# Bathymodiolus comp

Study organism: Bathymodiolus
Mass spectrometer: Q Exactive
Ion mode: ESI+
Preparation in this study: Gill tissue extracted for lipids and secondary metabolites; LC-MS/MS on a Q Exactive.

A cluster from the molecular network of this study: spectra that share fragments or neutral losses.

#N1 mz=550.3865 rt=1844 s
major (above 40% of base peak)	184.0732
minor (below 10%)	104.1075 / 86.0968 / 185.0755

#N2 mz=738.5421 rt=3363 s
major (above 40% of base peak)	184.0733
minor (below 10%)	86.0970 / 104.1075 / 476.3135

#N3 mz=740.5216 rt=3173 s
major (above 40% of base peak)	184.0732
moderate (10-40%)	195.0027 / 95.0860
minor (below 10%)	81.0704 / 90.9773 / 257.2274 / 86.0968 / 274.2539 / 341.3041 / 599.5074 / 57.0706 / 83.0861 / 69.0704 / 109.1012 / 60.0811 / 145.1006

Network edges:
N2 vs N1: delta m/z 188.1556, +C14H20
N3 vs N2: delta m/z 1.9795, +O -CH2

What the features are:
N1: [M+H]+ of LPC 20:1, C28H56NO7P (rule-based lipid annotation).
N2: Level 3: PC O-34:5 | C42H76NO7P | [M+H]+.
N3: The ion is C41H75NO8P+. Likely class: Glycerophospholipids.
